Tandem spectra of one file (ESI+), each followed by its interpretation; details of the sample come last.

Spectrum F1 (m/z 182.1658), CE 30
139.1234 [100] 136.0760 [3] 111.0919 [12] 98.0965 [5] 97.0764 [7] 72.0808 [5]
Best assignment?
Ion C10H20N3+, likely [M+H]+ of C10H19N3; structure open. RT 507 s.
Peak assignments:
  72.0808: C4H10N+ loss of C6H10N2
  97.0764: C5H9N2+ loss of C5H11N
  98.0965: C6H12N+ loss of C4H8N2
  111.0919: C6H11N2+ loss of C4H9N
  139.1234: C8H15N2+ loss of C2H5N

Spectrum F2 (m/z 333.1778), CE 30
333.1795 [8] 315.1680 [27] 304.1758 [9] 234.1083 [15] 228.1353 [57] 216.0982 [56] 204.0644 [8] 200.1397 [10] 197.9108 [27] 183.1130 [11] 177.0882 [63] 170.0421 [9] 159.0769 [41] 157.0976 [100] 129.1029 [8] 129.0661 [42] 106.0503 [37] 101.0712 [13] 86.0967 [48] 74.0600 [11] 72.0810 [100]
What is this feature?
Ion C13H25N4O6+, likely [M+H]+ of C13H24N4O6; structure open. Class: Polypeptides. RT 510 s.
Chance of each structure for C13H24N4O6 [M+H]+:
  22% CC(NC(=O)CNC(=O)C(N)C(C)C)C(=O)NC(CO)C(=O)O (in silico)
  78% not listed
Peak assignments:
  72.0810: C4H10N+
  74.0600: C3H8NO+
  86.0967: C5H12N+
  101.0712: C4H9N2O+
  106.0503: C3H8NO3+
  129.0661: C5H9N2O2+
  129.1029: C6H13N2O+
  157.0976: C7H13N2O2+ loss of C6H12N2O4
  159.0769: C6H11N2O3+ loss of C7H14N2O3
  177.0882: C6H13N2O4+ loss of C7H12N2O2
  183.1130: C9H15N2O2+ loss of C4H10N2O4
  200.1397: C9H18N3O2+ loss of C4H7NO4
  216.0982: C8H14N3O4+ loss of C5H11NO2
  228.1353: C10H18N3O3+ loss of C3H7NO3
  234.1083: C8H16N3O5+ loss of C5H9NO
  315.1680: C13H23N4O5+ loss of H2O
  333.1795: precursor

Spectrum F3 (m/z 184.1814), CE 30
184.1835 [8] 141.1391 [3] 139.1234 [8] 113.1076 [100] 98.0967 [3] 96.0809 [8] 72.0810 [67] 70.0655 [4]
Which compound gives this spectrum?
The ion is C10H22N3+. RT 509 s.
Peak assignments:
  72.0810: C4H10N+ loss of C6H12N2
  96.0809: C6H10N+ loss of C4H12N2
  113.1076: C6H13N2+ loss of C4H9N
  139.1234: C8H15N2+ loss of C2H7N
  184.1835: precursor

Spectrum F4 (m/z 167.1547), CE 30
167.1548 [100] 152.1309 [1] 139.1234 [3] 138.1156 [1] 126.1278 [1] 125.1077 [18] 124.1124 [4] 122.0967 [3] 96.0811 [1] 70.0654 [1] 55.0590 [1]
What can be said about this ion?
The ion is C10H19N2+. RT 509 s.
Peak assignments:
  70.0654: C4H8N+ loss of C6H11N
  122.0967: C8H12N+ loss of C2H7N
  124.1124: C8H14N+ loss of C2H5N
  125.1077: C7H13N2+ loss of C3H6
  126.1278: C8H16N+ loss of C2H3N
  139.1234: C8H15N2+ loss of C2H4
  167.1548: precursor

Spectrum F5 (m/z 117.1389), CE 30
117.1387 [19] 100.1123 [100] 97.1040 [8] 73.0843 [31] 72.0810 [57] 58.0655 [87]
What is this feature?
Ion C6H17N2+, likely [M+H]+ of C6H16N2; structure open. Class: Organonitrogen compounds. RT 510 s.
Peak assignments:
  58.0655: C3H8N+ loss of C3H9N
  72.0810: C4H10N+ loss of C2H7N
  100.1123: C6H14N+ loss of NH3
  117.1387: precursor

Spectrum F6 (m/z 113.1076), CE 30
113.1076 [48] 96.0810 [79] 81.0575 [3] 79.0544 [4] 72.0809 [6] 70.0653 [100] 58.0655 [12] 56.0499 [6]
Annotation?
The ion is C6H13N2+. RT 505 s.
Peak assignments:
  56.0499: C3H6N+ loss of C3H7N
  58.0655: C3H8N+ loss of C3H5N
  70.0653: C4H8N+ loss of C2H5N
  72.0809: C4H10N+ loss of C2H3N
  96.0810: C6H10N+ loss of NH3
  113.1076: precursor

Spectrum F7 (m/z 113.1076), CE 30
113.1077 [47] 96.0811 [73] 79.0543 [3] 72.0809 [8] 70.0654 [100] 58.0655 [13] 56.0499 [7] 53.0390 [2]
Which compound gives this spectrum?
The ion is C6H13N2+. RT 512 s.
Peak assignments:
  56.0499: C3H6N+ loss of C3H7N
  58.0655: C3H8N+ loss of C3H5N
  70.0654: C4H8N+ loss of C2H5N
  72.0809: C4H10N+ loss of C2H3N
  96.0811: C6H10N+ loss of NH3
  113.1077: precursor

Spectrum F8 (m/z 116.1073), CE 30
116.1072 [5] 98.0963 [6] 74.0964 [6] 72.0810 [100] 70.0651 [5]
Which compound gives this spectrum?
The ion is C6H14NO+. RT 506 s.
Peak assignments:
  70.0651: C4H8N+ loss of C2H6O
  72.0810: C4H10N+ loss of C2H4O
  74.0964: C4H12N+ loss of C2H2O
  98.0963: C6H12N+ loss of H2O
  116.1072: precursor

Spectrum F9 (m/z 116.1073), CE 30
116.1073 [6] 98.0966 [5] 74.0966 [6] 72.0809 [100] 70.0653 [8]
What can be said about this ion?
The ion is C6H14NO+. RT 503 s.
Peak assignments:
  70.0653: C4H8N+ loss of C2H6O
  72.0809: C4H10N+ loss of C2H4O
  74.0966: C4H12N+ loss of C2H2O
  98.0966: C6H12N+ loss of H2O
  116.1073: precursor

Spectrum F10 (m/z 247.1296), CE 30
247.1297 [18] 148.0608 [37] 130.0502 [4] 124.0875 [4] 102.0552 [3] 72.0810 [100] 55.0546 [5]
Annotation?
C10H18N2O5, seen as [M+H]+. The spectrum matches Val-Glu, CC(C)C(N)C(=O)NC(CCC(=O)O)C(=O)O (MSI level 2). (Organic acids and derivatives / Carboxylic acids and derivatives). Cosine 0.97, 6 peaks. RT 505 s.
Peak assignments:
  55.0546: C4H7+ loss of C6H12N2O5
  72.0810: C4H10N+ valine immonium
  102.0552: C4H8NO2+ loss of C6H11NO3
  130.0502: C5H8NO3+ loss of C5H11NO2
  148.0608: C5H10NO4+ from *NC(CCC(=O)O)C(=O)O
  247.1297: precursor

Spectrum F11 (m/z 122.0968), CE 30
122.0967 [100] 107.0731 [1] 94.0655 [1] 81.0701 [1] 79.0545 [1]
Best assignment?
The ion is C8H12N+. Class: Pyridines and derivatives. RT 510 s.
Peak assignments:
  79.0545: C6H7+ loss of C2H5N
  81.0701: C6H9+ loss of C2H3N
  94.0655: C6H8N+ loss of C2H4
  107.0731: C7H9N+•
  122.0967: precursor

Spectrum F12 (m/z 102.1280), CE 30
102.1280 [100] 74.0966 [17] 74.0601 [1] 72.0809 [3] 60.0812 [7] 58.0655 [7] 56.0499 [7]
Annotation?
The ion is C6H16N+. Class: Organonitrogen compounds. RT 507 s.
Peak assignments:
  58.0655: C3H8N+ loss of C3H8
  60.0812: C3H10N+ loss of C3H6
  72.0809: C4H10N+ loss of C2H6
  74.0966: C4H12N+ loss of C2H4
  102.1280: precursor

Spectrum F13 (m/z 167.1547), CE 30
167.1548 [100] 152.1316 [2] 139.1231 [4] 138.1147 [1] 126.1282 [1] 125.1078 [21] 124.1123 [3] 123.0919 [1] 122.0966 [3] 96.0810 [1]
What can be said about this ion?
The ion is C10H19N2+. RT 505 s.
Peak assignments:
  122.0966: C8H12N+ loss of C2H7N
  124.1123: C8H14N+ loss of C2H5N
  125.1078: C7H13N2+ loss of C3H6
  126.1282: C8H16N+ loss of C2H3N
  139.1231: C8H15N2+ loss of C2H4
  167.1548: precursor

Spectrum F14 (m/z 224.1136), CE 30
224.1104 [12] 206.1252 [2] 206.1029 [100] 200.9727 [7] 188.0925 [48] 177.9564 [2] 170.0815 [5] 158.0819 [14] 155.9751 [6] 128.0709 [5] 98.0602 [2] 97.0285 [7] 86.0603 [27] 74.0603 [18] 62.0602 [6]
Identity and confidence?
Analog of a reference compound (CC(NC(C=O)C(O)C(O)C(O)CO)C(O)O); mass difference -30.0106, -CH2O. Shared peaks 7, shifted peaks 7. Likely C8H17NO6, observed as [M+H]+. Treat the relationship as a lead only. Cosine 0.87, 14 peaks. RT 508 s.
Peak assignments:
  62.0602: C2H8NO+ loss of C6H10O5
  74.0603: C3H8NO+ loss of C5H10O5
  86.0603: C4H8NO+ loss of C4H10O5
  97.0285: C5H5O2+ loss of C3H13NO4
  98.0602: C5H8NO+ loss of C3H10O5
  128.0709: C6H10NO2+ loss of C2H8O4
  158.0819: C7H12NO3+ loss of CH6O3
  170.0815: C8H12NO3+ loss of 3 H2O
  188.0925: C8H14NO4+ loss of 2 H2O
  206.1029: C8H16NO5+ loss of H2O

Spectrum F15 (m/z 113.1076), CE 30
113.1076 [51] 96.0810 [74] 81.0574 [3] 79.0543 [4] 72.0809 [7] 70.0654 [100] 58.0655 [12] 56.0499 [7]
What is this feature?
The ion is C6H13N2+. RT 509 s.
Peak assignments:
  56.0499: C3H6N+ loss of C3H7N
  58.0655: C3H8N+ loss of C3H5N
  70.0654: C4H8N+ loss of C2H5N
  72.0809: C4H10N+ loss of C2H3N
  96.0810: C6H10N+ loss of NH3
  113.1076: precursor

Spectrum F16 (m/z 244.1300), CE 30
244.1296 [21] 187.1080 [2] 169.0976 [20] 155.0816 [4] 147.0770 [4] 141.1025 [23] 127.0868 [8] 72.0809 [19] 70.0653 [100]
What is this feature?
Ion C10H18N3O4+, likely [M+H]+ of C10H17N3O4; structure open. RT 505 s.
Chance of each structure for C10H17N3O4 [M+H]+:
  21% Gly-Pro-Ala, CC(NC(=O)C1CCCN1C(=O)CN)C(=O)O
  5% Pro-Ala-Gly, CC(NC(=O)C1CCCN1)C(=O)NCC(=O)O
  74% not listed
Peak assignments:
  70.0653: C4H8N+ loss of C6H10N2O4
  72.0809: C4H10N+ loss of C6H8N2O4
  127.0868: C6H11N2O+ loss of C4H7NO3
  141.1025: C7H13N2O+ loss of C3H5NO3
  155.0816: C7H11N2O2+ loss of C3H7NO2
  169.0976: C8H13N2O2+ loss of C2H5NO2
  244.1296: precursor

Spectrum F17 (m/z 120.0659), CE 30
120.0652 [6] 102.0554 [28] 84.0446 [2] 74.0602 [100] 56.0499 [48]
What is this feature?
Ion C4H10NO3+, likely [M+H]+ of C4H9NO3; structure open. Class: Carboxylic acids and derivatives. RT 506 s.
Chance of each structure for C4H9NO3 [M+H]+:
  16% threonine, CC(O)C(N)C(=O)O
  84% not listed
Peak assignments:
  56.0499: C3H6N+ loss of CH2O2 + H2O
  74.0602: C3H8NO+ loss of CH2O2
  102.0554: C4H8NO2+ loss of H2O
  120.0652: precursor

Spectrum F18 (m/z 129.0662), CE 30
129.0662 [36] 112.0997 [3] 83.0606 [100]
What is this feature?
Ion C5H9N2O2+, likely [M+H]+ of C5H8N2O2; structure open. Class: Carboxylic acids and derivatives. RT 503 s.
Chance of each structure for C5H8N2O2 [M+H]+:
  15% 3-methyl-4,5-dihydro-1H-pyrazole-5-carboxylic acid, CC1=NNC(C(=O)O)C1
  5% 1,2,5,6-tetrahydropyrimidine-6-carboxylic acid, O=C(O)C1CC=NCN1
  4% 1,4,5,6-tetrahydropyridazine-6-carboxylic acid, O=C(O)C1CCC=NN1
  3% 2-methyl-4,5-dihydro-1H-imidazole-5-carboxylic acid, CC1=NCC(C(=O)O)N1
  73% not listed
Peak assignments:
  83.0606: C4H7N2+ loss of CH2O2
  129.0662: precursor

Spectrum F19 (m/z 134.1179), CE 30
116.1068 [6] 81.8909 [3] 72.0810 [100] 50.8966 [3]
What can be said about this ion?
Ion C6H16NO2+, likely [M+H]+ of C6H15NO2; structure open. RT 511 s.
Peak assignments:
  72.0810: C4H10N+ loss of C2H6O2
  116.1068: C6H14NO+ loss of H2O

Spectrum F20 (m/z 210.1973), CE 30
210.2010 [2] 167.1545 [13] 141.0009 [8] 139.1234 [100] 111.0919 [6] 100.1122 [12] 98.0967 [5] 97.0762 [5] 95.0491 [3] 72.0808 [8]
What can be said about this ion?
The ion is C12H24N3+. RT 508 s.
Peak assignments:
  72.0808: C4H10N+ loss of C8H14N2
  97.0762: C5H9N2+ loss of C7H15N
  98.0967: C6H12N+ loss of C6H12N2
  100.1122: C6H14N+ loss of C6H10N2
  111.0919: C6H11N2+ loss of C6H13N
  139.1234: C8H15N2+ loss of C4H9N
  167.1545: C10H19N2+ loss of C2H5N

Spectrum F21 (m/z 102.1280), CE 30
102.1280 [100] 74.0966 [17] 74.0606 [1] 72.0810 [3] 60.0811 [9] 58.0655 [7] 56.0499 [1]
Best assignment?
The ion is C6H16N+. Class: Organonitrogen compounds. RT 510 s.
Peak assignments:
  58.0655: C3H8N+ loss of C3H8
  60.0811: C3H10N+ loss of C3H6
  72.0810: C4H10N+ loss of C2H6
  74.0966: C4H12N+ loss of C2H4
  102.1280: precursor

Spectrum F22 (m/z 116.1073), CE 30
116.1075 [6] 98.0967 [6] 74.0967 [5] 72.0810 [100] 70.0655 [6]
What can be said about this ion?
The ion is C6H14NO+. RT 510 s.
Peak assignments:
  70.0655: C4H8N+ loss of C2H6O
  72.0810: C4H10N+ loss of C2H4O
  74.0967: C4H12N+ loss of C2H2O
  98.0967: C6H12N+ loss of H2O
  116.1075: precursor

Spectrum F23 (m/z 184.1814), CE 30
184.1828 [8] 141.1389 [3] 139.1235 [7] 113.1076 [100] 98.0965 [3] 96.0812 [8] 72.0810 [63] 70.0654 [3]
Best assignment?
The ion is C10H22N3+. RT 513 s.
Peak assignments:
  72.0810: C4H10N+ loss of C6H12N2
  96.0812: C6H10N+ loss of C4H12N2
  113.1076: C6H13N2+ loss of C4H9N
  139.1235: C8H15N2+ loss of C2H7N
  184.1828: precursor

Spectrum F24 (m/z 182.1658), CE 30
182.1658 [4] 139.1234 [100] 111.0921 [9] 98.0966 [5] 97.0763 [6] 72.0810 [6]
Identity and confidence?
Ion C10H20N3+, likely [M+H]+ of C10H19N3; structure open. RT 512 s.
Peak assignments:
  72.0810: C4H10N+ loss of C6H10N2
  97.0763: C5H9N2+ loss of C5H11N
  98.0966: C6H12N+ loss of C4H8N2
  111.0921: C6H11N2+ loss of C4H9N
  139.1234: C8H15N2+ loss of C2H5N
  182.1658: precursor

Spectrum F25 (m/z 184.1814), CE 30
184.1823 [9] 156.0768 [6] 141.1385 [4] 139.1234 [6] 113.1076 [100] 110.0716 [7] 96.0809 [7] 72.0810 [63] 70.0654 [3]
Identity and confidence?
The ion is C10H22N3+. RT 506 s.
Peak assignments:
  72.0810: C4H10N+ loss of C6H12N2
  96.0809: C6H10N+ loss of C4H12N2
  113.1076: C6H13N2+ loss of C4H9N
  139.1234: C8H15N2+ loss of C2H7N
  184.1823: precursor

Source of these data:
Acquired on: Thermo Q Exactive Plus Orbitrap
Method: HILIC, positive mode
Run type: pooled QC
Run details: material: Jejunum
Study: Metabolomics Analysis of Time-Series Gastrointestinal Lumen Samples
